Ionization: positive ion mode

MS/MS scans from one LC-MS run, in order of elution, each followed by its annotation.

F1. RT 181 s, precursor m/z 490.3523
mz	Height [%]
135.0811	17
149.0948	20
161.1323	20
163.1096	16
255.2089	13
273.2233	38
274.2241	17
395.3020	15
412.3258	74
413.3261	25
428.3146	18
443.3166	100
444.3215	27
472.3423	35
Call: Likely formula C29H47NO5 ([M+H]+, ion C29H48NO5+). Class: Steroids and steroid derivatives.
Assigned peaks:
  m/z 135.0811 C9H11O+
  m/z 149.0948 C10H13O+
  m/z 161.1323 C12H17+
  m/z 255.2089 C19H27+
  m/z 395.3020 C23H41NO4+•
  m/z 413.3261 C24H45O5+ (loss of C5H3N)
  m/z 428.3146 C27H42NO3+ (loss of C2H6O2)
  m/z 443.3166 C28H43O4+ (loss of CH5NO)
  m/z 472.3423 C29H46NO4+ (loss of H2O)

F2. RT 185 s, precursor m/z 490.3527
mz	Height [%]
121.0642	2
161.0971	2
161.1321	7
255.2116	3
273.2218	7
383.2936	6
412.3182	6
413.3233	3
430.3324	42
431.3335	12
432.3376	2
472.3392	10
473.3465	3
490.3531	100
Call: Composition C29H48NO5+; not identified further. Class: Steroids and steroid derivatives.
Assigned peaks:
  m/z 121.0642 C8H9O+
  m/z 161.1321 C12H17+
  m/z 255.2116 C19H27+
  m/z 273.2218 C19H29O+
  m/z 383.2936 C26H39O2+
  m/z 430.3324 C27H44NO3+ (loss of C2H4O2)
  m/z 472.3392 C29H46NO4+ (loss of H2O)
  m/z 490.3531 C29H48NO5+ (precursor)

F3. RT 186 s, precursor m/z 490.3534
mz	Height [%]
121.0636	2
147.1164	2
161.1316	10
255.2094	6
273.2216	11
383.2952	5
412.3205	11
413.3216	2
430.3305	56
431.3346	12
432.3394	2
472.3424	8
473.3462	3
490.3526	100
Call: Composition C29H48NO5+; not identified further. Class: Steroids and steroid derivatives.
Assigned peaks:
  m/z 121.0636 C8H9O+
  m/z 147.1164 C11H15+
  m/z 161.1316 C12H17+
  m/z 255.2094 C19H27+
  m/z 273.2216 C19H29O+
  m/z 383.2952 C26H39O2+
  m/z 412.3205 C27H42NO2+ (loss of C2H6O3)
  m/z 430.3305 C27H44NO3+ (loss of C2H4O2)
  m/z 472.3424 C29H46NO4+ (loss of H2O)
  m/z 490.3526 C29H48NO5+ (precursor)

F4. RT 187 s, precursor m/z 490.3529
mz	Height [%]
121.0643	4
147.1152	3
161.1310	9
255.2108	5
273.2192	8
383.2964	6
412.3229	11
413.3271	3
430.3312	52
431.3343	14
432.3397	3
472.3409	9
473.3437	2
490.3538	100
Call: Likely formula C29H47NO5 ([M+H]+, ion C29H48NO5+). Class: Steroids and steroid derivatives.
Candidates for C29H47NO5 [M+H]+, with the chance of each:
  15% CC(=O)OC1CC(CO)CNC12OC1CC3C4CCC5CC(O)CCC5(C)C4CCC3(C)C1C2C (in silico)
  3% CC(=O)OC1CCC2(C)C(CCC3C2CCC2(C)C3CC3OC4(NCC(CO)CC4O)C(C)C32)C1 (in silico)
  82% something else
Assigned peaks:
  m/z 121.0643 C8H9O+
  m/z 255.2108 C19H27+
  m/z 273.2192 C19H29O+
  m/z 383.2964 C26H39O2+
  m/z 412.3229 C27H42NO2+ (loss of C2H6O3)
  m/z 430.3312 C27H44NO3+ (loss of C2H4O2)
  m/z 472.3409 C29H46NO4+ (loss of H2O)
  m/z 490.3538 C29H48NO5+ (precursor)

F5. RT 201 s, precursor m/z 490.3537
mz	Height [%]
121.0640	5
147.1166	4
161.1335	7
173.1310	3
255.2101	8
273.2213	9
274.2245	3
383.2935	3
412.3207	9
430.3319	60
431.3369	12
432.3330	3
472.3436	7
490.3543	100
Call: Likely formula C29H47NO5 ([M+H]+, ion C29H48NO5+). Class: Steroids and steroid derivatives.
Candidates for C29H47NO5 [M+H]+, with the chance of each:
  15% CC(=O)OC1CC(CO)CNC12OC1CC3C4CCC5CC(O)CCC5(C)C4CCC3(C)C1C2C (in silico)
  3% CC(=O)OC1CCC2(C)C(CCC3C2CCC2(C)C3CC3OC4(NCC(CO)CC4O)C(C)C32)C1 (in silico)
  82% something else
Assigned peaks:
  m/z 121.0640 C8H9O+
  m/z 147.1166 C11H15+
  m/z 255.2101 C19H27+
  m/z 273.2213 C19H29O+
  m/z 383.2935 C26H39O2+
  m/z 412.3207 C27H42NO2+ (loss of C2H6O3)
  m/z 430.3319 C27H44NO3+ (loss of C2H4O2)
  m/z 472.3436 C29H46NO4+ (loss of H2O)
  m/z 490.3543 C29H48NO5+ (precursor)

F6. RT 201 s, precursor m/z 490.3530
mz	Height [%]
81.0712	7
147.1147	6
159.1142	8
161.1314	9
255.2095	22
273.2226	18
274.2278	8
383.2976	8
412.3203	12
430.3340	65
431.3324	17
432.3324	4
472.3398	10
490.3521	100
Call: Likely formula C29H47NO5 ([M+H]+, ion C29H48NO5+). Class: Steroids and steroid derivatives.
Candidates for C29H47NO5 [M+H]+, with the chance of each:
  15% CC(=O)OC1CC(CO)CNC12OC1CC3C4CCC5CC(O)CCC5(C)C4CCC3(C)C1C2C (in silico)
  3% CC(=O)OC1CCC2(C)C(CCC3C2CCC2(C)C3CC3OC4(NCC(CO)CC4O)C(C)C32)C1 (in silico)
  82% something else
Assigned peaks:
  m/z 161.1314 C12H17+
  m/z 255.2095 C19H27+
  m/z 273.2226 C19H29O+
  m/z 412.3203 C27H42NO2+ (loss of C2H6O3)
  m/z 430.3340 C27H44NO3+ (loss of C2H4O2)
  m/z 472.3398 C29H46NO4+ (loss of H2O)
  m/z 490.3521 C29H48NO5+ (precursor)

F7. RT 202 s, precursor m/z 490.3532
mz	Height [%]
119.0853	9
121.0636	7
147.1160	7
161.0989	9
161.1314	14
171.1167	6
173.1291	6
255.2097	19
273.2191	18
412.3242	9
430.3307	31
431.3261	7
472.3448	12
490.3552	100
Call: Composition C29H48NO5+; not identified further. Class: Steroids and steroid derivatives.
Assigned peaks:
  m/z 119.0853 C9H11+
  m/z 121.0636 C8H9O+
  m/z 147.1160 C11H15+
  m/z 161.1314 C12H17+
  m/z 171.1167 C13H15+
  m/z 255.2097 C19H27+
  m/z 273.2191 C19H29O+
  m/z 430.3307 C27H44NO3+ (loss of C2H4O2)
  m/z 472.3448 C29H46NO4+ (loss of H2O)
  m/z 490.3552 C29H48NO5+ (precursor)

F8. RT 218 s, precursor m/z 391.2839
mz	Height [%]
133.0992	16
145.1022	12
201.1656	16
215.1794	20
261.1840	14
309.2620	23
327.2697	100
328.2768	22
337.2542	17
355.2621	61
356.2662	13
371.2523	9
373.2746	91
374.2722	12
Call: Composition C24H39O4+; not identified further. Class: Steroids and steroid derivatives.
Assigned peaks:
  m/z 215.1794 C16H23+
  m/z 261.1840 C17H25O2+
  m/z 327.2697 C23H35O+ (loss of CH2O2 + H2O)
  m/z 328.2768 C23H36O+•
  m/z 337.2542 C24H33O+ (loss of 3 H2O)
  m/z 355.2621 C24H35O2+ (loss of 2 H2O)
  m/z 373.2746 C24H37O3+ (loss of H2O)

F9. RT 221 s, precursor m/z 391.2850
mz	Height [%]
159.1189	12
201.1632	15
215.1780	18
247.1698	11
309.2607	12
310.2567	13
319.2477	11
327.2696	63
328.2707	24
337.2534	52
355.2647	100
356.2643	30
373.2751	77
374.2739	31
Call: Composition C24H39O4+; not identified further. Class: Steroids and steroid derivatives.
Assigned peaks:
  m/z 201.1632 C15H21+
  m/z 215.1780 C16H23+
  m/z 247.1698 C16H23O2+
  m/z 327.2696 C23H35O+ (loss of CH2O2 + H2O)
  m/z 337.2534 C24H33O+ (loss of 3 H2O)
  m/z 355.2647 C24H35O2+ (loss of 2 H2O)
  m/z 373.2751 C24H37O3+ (loss of H2O)

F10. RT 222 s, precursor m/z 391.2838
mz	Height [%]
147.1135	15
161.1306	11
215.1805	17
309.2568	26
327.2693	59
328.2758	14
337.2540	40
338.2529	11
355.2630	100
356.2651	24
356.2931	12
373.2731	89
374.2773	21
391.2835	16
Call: Tentative: 12-Ketolithocholic acid (C24H38O4, [M+H]+), CC(CCC(=O)O)C1CCC2C3CCC4CC(O)CCC4(C)C3CC(=O)C12C, or a close isomer. (Lipids and lipid-like molecules > Steroids and steroid derivatives).
Assigned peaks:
  m/z 215.1805 C16H23+
  m/z 309.2568 C23H33+ (loss of CH6O4)
  m/z 327.2693 C23H35O+ (loss of CH2O2 + H2O)
  m/z 328.2758 C23H36O+•
  m/z 337.2540 C24H33O+ (loss of 3 H2O)
  m/z 355.2630 C24H35O2+ (loss of 2 H2O)
  m/z 373.2731 C24H37O3+ (loss of H2O)
  m/z 391.2835 C24H39O4+ (precursor)

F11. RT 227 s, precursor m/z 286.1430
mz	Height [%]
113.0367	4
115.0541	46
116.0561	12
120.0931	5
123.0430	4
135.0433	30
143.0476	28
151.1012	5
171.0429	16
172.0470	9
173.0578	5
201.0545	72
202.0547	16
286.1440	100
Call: Composition C17H20NO3+; not identified further. Class: Benzodioxoles.
Assigned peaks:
  m/z 115.0541 C9H7+
  m/z 123.0430 C7H7O2+
  m/z 135.0433 C8H7O2+
  m/z 171.0429 C11H7O2+
  m/z 201.0545 C12H9O3+ (loss of C5H11N)
  m/z 286.1440 C17H20NO3+ (precursor)

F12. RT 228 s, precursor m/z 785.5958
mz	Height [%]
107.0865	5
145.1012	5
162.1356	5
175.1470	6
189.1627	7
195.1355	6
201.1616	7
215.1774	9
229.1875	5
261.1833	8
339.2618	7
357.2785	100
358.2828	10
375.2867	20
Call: Composition C48H81O8+; not identified further. Class: Steroids and steroid derivatives.
Candidates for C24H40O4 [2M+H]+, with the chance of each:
  30% ChenoDeoxyCholic acid, CC(CCC(=O)O)C1CCC2C3C(O)CC4CC(O)CCC4(C)C3CCC12C
  11% Hyodeoxycholic acid, CC(CCC(=O)O)C1CCC2C3CC(O)C4CC(O)CCC4(C)C3CCC12C
  10% Deoxycholic acid, CC(CCC(=O)O)C1CCC2C3CCC4CC(O)CCC4(C)C3CC(O)C12C
  9% CC(CCC(=O)O)C1CCC2C3CCC4CC(O)CCC4(C)C3C(O)CC12C
  7% 1beta,3alpha-Dihydroxy-5beta-cholan-24-oic Acid, CC(CCC(=O)O)C1CCC2C3CCC4CC(O)CC(O)C4(C)C3CCC12C
  33% something else
Assigned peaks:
  m/z 107.0865 C8H11+
  m/z 145.1012 C11H13+
  m/z 175.1470 C13H19+
  m/z 189.1627 C14H21+
  m/z 261.1833 C17H25O2+
  m/z 357.2785 C24H37O2+
  m/z 375.2867 C24H39O3+

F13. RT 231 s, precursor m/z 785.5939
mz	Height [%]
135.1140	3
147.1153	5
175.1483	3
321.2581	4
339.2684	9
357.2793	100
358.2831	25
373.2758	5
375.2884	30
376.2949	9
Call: Composition C48H81O8+; not identified further. Class: Steroids and steroid derivatives.
Candidates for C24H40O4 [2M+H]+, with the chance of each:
  30% Deoxycholic acid, CC(CCC(=O)O)C1CCC2C3CCC4CC(O)CCC4(C)C3CC(O)C12C
  14% ChenoDeoxyCholic acid, CC(CCC(=O)O)C1CCC2C3C(O)CC4CC(O)CCC4(C)C3CCC12C
  10% Hyodeoxycholic acid, CC(CCC(=O)O)C1CCC2C3CC(O)C4CC(O)CCC4(C)C3CCC12C
  5% 1beta,3alpha-Dihydroxy-5beta-cholan-24-oic Acid, CC(CCC(=O)O)C1CCC2C3CCC4CC(O)CC(O)C4(C)C3CCC12C
  5% CC(CCC(=O)O)C1CCC2C3CCC4CC(O)CCC4(C)C3C(O)CC12C
  36% something else
Assigned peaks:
  m/z 339.2684 C24H35O+
  m/z 357.2793 C24H37O2+
  m/z 373.2758 C24H37O3+
  m/z 375.2884 C24H39O3+

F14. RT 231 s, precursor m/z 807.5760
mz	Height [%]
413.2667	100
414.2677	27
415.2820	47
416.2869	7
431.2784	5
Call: Composition C48H80NaO8+; not identified further. Class: Steroids and steroid derivatives.
Candidates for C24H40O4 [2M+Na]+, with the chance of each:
  12% ChenoDeoxyCholic acid, CC(CCC(=O)O)C1CCC2C3C(O)CC4CC(O)CCC4(C)C3CCC12C
  9% Hyodeoxycholic acid, CC(CCC(=O)O)C1CCC2C3CC(O)C4CC(O)CCC4(C)C3CCC12C
  7% CC(CCC(=O)O)C1CCC2C3CCC4CC(O)CCC4(C)C3C(O)CC12C
  3% Isodeoxycholic acid, CC(CCC(=O)O)C1CCC2C3C(O)CC4CCCCC4(C)C3CC(O)C12C
  69% something else

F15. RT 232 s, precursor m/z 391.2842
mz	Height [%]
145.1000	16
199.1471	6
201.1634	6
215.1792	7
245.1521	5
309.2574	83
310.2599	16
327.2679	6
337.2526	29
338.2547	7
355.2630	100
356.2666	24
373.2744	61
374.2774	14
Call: C24H38O4, seen as [M+H]+. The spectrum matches 12-Ketolithocholic acid, C1(O)CCC2(C)C(CCC3C2CC(=O)C2(C)C(C(C)CCC(=O)O)CCC32)C1 (MSI level 2). Class: Lipids and lipid-like molecules > Steroids and steroid derivatives.
Assigned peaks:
  m/z 145.1000 C11H13+
  m/z 199.1471 C15H19+
  m/z 201.1634 C15H21+
  m/z 215.1792 C16H23+
  m/z 245.1521 C16H21O2+
  m/z 309.2574 C23H33+ (loss of CH6O4)
  m/z 327.2679 C23H35O+ (loss of CH2O2 + H2O)
  m/z 337.2526 C24H33O+ (loss of 3 H2O)
  m/z 355.2630 C24H35O2+ (loss of 2 H2O)
  m/z 373.2744 C24H37O3+ (loss of H2O)

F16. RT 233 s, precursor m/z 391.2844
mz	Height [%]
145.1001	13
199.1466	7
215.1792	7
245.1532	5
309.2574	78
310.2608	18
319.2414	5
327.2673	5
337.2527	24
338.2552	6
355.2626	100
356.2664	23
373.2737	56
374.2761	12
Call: [M+H]+, C24H38O4, CC(CCC(=O)O)C1CCC2C3CCC4CC(O)CCC4(C)C3CC(=O)C12C, 12-Ketolithocholic acid [level 2]. (Lipids and lipid-like molecules / Steroids and steroid derivatives).
Assigned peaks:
  m/z 145.1001 C11H13+
  m/z 199.1466 C15H19+
  m/z 215.1792 C16H23+
  m/z 245.1532 C16H21O2+
  m/z 309.2574 C23H33+ (loss of CH6O4)
  m/z 319.2414 C24H31+ (loss of H8O4)
  m/z 327.2673 C23H35O+ (loss of CH2O2 + H2O)
  m/z 337.2527 C24H33O+ (loss of 3 H2O)
  m/z 355.2626 C24H35O2+ (loss of 2 H2O)
  m/z 373.2737 C24H37O3+ (loss of H2O)

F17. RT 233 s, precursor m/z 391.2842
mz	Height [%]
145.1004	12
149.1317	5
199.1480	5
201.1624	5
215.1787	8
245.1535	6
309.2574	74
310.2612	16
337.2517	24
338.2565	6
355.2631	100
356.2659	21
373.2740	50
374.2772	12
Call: Level 2: 12-Ketolithocholic acid | C24H38O4 | [M+H]+ | CC(CCC(=O)O)C1CCC2C3CCC4CC(O)CCC4(C)C3CC(=O)C12C. Class: Lipids and lipid-like molecules > Steroids and steroid derivatives.
Assigned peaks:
  m/z 145.1004 C11H13+
  m/z 149.1317 C11H17+
  m/z 199.1480 C15H19+
  m/z 201.1624 C15H21+
  m/z 215.1787 C16H23+
  m/z 245.1535 C16H21O2+
  m/z 309.2574 C23H33+ (loss of CH6O4)
  m/z 337.2517 C24H33O+ (loss of 3 H2O)
  m/z 355.2631 C24H35O2+ (loss of 2 H2O)
  m/z 373.2740 C24H37O3+ (loss of H2O)

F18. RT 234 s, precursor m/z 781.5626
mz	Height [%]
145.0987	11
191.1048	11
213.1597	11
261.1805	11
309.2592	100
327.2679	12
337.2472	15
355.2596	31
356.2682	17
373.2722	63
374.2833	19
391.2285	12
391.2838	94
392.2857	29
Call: Composition C48H77O8+; not identified further. Class: Steroids and steroid derivatives.
Assigned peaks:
  m/z 309.2592 C23H33+
  m/z 327.2679 C23H35O+
  m/z 356.2682 C24H36O2+•
  m/z 373.2722 C24H37O3+
  m/z 374.2833 C24H38O3+•
  m/z 391.2285 C26H31O3+
  m/z 391.2838 C24H39O4+

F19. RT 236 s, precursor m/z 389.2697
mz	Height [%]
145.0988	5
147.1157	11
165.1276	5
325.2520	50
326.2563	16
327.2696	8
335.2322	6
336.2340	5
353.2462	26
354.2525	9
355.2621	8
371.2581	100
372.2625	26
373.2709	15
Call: Composition C24H37O4+; not identified further. Class: Steroids and steroid derivatives.
Assigned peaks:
  m/z 147.1157 C11H15+
  m/z 165.1276 C11H17O+
  m/z 325.2520 C23H33O+ (loss of CH2O2 + H2O)
  m/z 327.2696 C23H35O+ (loss of CH2O3)
  m/z 353.2462 C24H33O2+ (loss of 2 H2O)
  m/z 371.2581 C24H35O3+ (loss of H2O)

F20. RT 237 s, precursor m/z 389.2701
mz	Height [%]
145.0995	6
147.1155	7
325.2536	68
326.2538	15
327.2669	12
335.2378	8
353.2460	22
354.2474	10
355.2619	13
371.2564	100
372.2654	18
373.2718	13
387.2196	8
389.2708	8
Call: Composition C24H37O4+; not identified further. Class: Steroids and steroid derivatives.
Assigned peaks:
  m/z 325.2536 C23H33O+ (loss of CH2O2 + H2O)
  m/z 327.2669 C23H35O+ (loss of CH2O3)
  m/z 335.2378 C24H31O+ (loss of 3 H2O)
  m/z 353.2460 C24H33O2+ (loss of 2 H2O)
  m/z 371.2564 C24H35O3+ (loss of H2O)
  m/z 372.2654 C24H36O3+•
  m/z 389.2708 C24H37O4+ (precursor)

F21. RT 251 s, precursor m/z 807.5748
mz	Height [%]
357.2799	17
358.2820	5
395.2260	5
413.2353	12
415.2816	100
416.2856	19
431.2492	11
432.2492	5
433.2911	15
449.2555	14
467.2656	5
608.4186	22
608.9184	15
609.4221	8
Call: Composition C48H80NaO8+; not identified further. Class: Steroids and steroid derivatives.
Assigned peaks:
  m/z 357.2799 C24H37O2+
  m/z 449.2555 C25H37O7+
  m/z 467.2656 C25H39O8+

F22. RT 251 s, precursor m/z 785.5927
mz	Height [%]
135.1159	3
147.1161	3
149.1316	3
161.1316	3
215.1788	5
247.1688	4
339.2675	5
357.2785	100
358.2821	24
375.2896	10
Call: Composition C48H81O8+; not identified further. Class: Steroids and steroid derivatives.
Candidates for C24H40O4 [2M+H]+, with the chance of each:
  30% ChenoDeoxyCholic acid, CC(CCC(=O)O)C1CCC2C3C(O)CC4CC(O)CCC4(C)C3CCC12C
  6% Hyodeoxycholic acid, CC(CCC(=O)O)C1CCC2C3CC(O)C4CC(O)CCC4(C)C3CCC12C
  64% something else
Assigned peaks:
  m/z 215.1788 C16H23+
  m/z 339.2675 C24H35O+
  m/z 357.2785 C24H37O2+
  m/z 375.2896 C24H39O3+

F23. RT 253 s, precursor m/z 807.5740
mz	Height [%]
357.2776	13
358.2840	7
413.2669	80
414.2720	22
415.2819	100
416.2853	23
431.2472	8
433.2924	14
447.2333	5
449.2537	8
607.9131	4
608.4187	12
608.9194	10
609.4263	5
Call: Composition C48H80NaO8+; not identified further. Class: Steroids and steroid derivatives.
Assigned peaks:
  m/z 447.2333 C23H36NaO7+
  m/z 449.2537 C25H37O7+

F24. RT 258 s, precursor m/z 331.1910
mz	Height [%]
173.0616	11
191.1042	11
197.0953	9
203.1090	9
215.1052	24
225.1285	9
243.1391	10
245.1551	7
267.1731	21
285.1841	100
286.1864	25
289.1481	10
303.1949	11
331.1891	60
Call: C20H26O4, seen as [M+H]+. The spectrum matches carnosol, CC(C)c1cc2c(c(O)c1O)C13CCCC(C)(C)C1CC2OC3=O (MSI level 2). (Lipids and lipid-like molecules / Prenol lipids).
Assigned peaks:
  m/z 197.0953 C14H13O+
  m/z 215.1052 C14H15O2+
  m/z 225.1285 C16H17O+
  m/z 243.1391 C16H19O2+ (loss of C4H8O2)
  m/z 267.1731 C19H23O+ (loss of CH2O2 + H2O)
  m/z 285.1841 C19H25O2+ (loss of CH2O2)
  m/z 303.1949 C19H27O3+ (loss of CO)
  m/z 331.1891 C20H27O4+ (precursor)

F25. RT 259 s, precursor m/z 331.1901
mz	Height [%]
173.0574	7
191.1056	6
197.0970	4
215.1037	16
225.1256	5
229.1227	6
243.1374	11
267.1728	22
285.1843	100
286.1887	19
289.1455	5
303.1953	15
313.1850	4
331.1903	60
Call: [M+H]+, C20H26O4, CC(C)c1cc2c(c(O)c1O)C13CCCC(C)(C)C1CC2OC3=O, carnosol [level 2]. Belongs to Lipids and lipid-like molecules / Prenol lipids.
Assigned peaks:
  m/z 191.1056 C12H15O2+
  m/z 197.0970 C14H13O+
  m/z 225.1256 C16H17O+
  m/z 229.1227 C15H17O2+
  m/z 243.1374 C16H19O2+ (loss of C4H8O2)
  m/z 267.1728 C19H23O+ (loss of CH2O2 + H2O)
  m/z 285.1843 C19H25O2+ (loss of CH2O2)
  m/z 303.1953 C19H27O3+ (loss of CO)
  m/z 331.1903 C20H27O4+ (precursor)

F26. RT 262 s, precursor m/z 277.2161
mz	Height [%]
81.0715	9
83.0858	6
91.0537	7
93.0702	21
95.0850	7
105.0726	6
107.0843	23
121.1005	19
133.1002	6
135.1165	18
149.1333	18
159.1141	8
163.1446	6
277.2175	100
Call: Composition C18H29O2+; not identified further.
Assigned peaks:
  m/z 83.0858 C6H11+
  m/z 91.0537 C7H7+
  m/z 93.0702 C7H9+
  m/z 95.0850 C7H11+
  m/z 107.0843 C8H11+
  m/z 121.1005 C9H13+
  m/z 133.1002 C10H13+
  m/z 135.1165 C10H15+
  m/z 149.1333 C11H17+
  m/z 277.2175 C18H29O2+ (precursor)

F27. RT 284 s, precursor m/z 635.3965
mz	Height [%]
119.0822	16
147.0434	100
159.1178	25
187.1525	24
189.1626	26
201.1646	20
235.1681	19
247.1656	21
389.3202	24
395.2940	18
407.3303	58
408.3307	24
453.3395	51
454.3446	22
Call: Likely formula C39H54O7 ([M+H]+, ion C39H55O7+).
Candidates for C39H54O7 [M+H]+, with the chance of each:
  7% 3-O-Coumaroylarjunolic acid, CC1(C)CCC2(C(=O)O)CCC3(C)C(=CCC4C5(C)CC(O)C(OC(=O)C=Cc6ccc(O)cc6)C(C)(CO)C5CCC43C)C2C1
  5% 3-O-trans-p-coumaroyltormentic acid, CC1CCC2(C(=O)O)CCC3(C)C(=CCC4C5(C)CC(O)C(OC(=O)C=Cc6ccc(O)cc6)C(C)(C)C5CCC43C)C2C1(C)O
  4% 3-O-Coumaroylasiatic acid, CC1CCC2(C(=O)O)CCC3(C)C(=CCC4C5(C)CC(O)C(OC(=O)C=Cc6ccc(O)cc6)C(C)(CO)C5CCC43C)C2C1C
  4% CC1(C)CCC2(C(=O)O)CCC3(C)C(=CCC4C5(C)CC(O)C(O)C(C)(COC(=O)C=Cc6ccc(O)cc6)C5CCC43C)C2C1
  80% something else
Assigned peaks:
  m/z 147.0434 C9H7O2+
  m/z 159.1178 C12H15+
  m/z 189.1626 C14H21+
  m/z 201.1646 C15H21+
  m/z 235.1681 C15H23O2+
  m/z 389.3202 C29H41+
  m/z 395.2940 C27H39O2+
  m/z 407.3303 C29H43O+

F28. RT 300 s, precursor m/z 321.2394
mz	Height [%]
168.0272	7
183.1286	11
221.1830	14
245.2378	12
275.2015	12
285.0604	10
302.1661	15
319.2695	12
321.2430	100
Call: Unassigned.

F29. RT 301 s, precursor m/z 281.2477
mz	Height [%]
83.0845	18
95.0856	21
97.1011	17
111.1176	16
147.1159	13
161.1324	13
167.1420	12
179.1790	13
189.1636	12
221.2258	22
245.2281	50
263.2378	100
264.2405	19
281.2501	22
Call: Composition C18H33O2+; not identified further.
Assigned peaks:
  m/z 83.0845 C6H11+
  m/z 95.0856 C7H11+
  m/z 97.1011 C7H13+
  m/z 111.1176 C8H15+
  m/z 147.1159 C11H15+
  m/z 167.1420 C11H19O+
  m/z 179.1790 C13H23+
  m/z 221.2258 C16H29+ (loss of C2H4O2)
  m/z 263.2378 C18H31O+ (loss of H2O)
  m/z 281.2501 C18H33O2+ (precursor)

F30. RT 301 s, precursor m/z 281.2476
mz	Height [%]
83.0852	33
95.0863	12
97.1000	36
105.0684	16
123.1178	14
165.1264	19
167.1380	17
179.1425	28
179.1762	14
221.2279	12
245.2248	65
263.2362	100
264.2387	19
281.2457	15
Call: Composition C18H33O2+; not identified further. Class: Fatty Acyls.
Assigned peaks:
  m/z 83.0852 C6H11+
  m/z 95.0863 C7H11+
  m/z 97.1000 C7H13+
  m/z 123.1178 C9H15+
  m/z 165.1264 C11H17O+
  m/z 179.1425 C12H19O+
  m/z 245.2248 C18H29+ (loss of 2 H2O)
  m/z 263.2362 C18H31O+ (loss of H2O)
  m/z 281.2457 C18H33O2+ (precursor)
